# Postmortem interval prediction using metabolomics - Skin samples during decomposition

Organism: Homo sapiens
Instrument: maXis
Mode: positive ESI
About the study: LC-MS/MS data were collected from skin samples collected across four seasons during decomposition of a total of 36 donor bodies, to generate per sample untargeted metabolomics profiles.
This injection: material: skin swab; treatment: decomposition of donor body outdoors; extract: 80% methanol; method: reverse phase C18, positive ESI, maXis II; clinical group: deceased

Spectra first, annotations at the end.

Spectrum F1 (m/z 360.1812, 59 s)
High, 33-100%: 163.074 [C10H11O2+ loss of C10H15NO3]. Mid, 8-33%: 105.032 [C7H5O+], 160.990, 163.048, 164.079, 259.021. Low, 0-8%: 119.076, 164.061, 317.036, 343.134.
Spectrum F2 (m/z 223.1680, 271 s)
High, 33-100%: 95.086 [C7H11+ loss of C7H12O2], 223.168 [C14H23O2+ (precursor)]. Mid, 8-33%: 81.070 [C6H9+ loss of C8H14O2], 109.101 [C8H13+ loss of C6H10O2], 187.147 [C14H19+ loss of 2 H2O], 205.157 [C14H21O+ loss of H2O]. Low, 0-8%: 93.070 [C7H9+ loss of C7H14O2], 96.090, 105.073, 107.088, 121.101 [C9H13+ loss of C5H10O2], 149.098 [C10H13O+ loss of C4H10O], 163.147 [C12H19+ loss of C2H4O2], 188.149, 205.122.
Spectrum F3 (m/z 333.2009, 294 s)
High, 33-100%: 149.058 [C7H10NaO2+ loss of C11H20O2], 333.201 [C18H30NaO4+ (precursor)]. Low, 0-8%: 105.035 [C7H5O+], 123.029, 124.118, 131.083, 150.061, 159.080 [C11H11O+ loss of C7H19NaO3], 167.111, 171.107, 178.988, 183.120, 189.113 [C9H17O4+ loss of C9H13Na], 205.044, 245.152, 257.138, 271.081, 279.181, 279.209, 279.237, 280.195, 285.091, 288.072, 295.213, 297.201, 297.246, 299.244, 331.183.
Spectrum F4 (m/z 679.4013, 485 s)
High, 33-100%: 365.138, 679.407 [C40H49F2N8+ (precursor)]. Mid, 8-33%: 175.137 [C7H16FN4+], 311.238 [C15H28FN6+], 337.109, 365.020, 365.090 [C24H11F2N2+]. Low, 0-8%: 117.093, 185.130, 233.087 [C13H11F2N2+], 233.117, 233.177 [C13H21N4+], 241.101, 262.261, 284.284, 338.098, 341.133, 361.244 [C22H31F2N2+], 366.147 [C21H16N7+], 367.118, 389.237 [C26H30FN2+], 448.290 [C27H35FN5+], 471.247, 483.343, 603.361 [C38H44FN6+ loss of C2H5FN2], 623.355, 677.390, 677.472.

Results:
F1 (360.1812): The ion is C20H26NO5+. Class: Benzene and substituted derivatives.
F2 (223.1680): The ion is C14H23O2+.
F3 (333.2009): The ion is C18H30NaO4+. This ion alone may not settle the call.
F4 (679.4013): Level 4: C40H48F2N8 | [M+H]+.
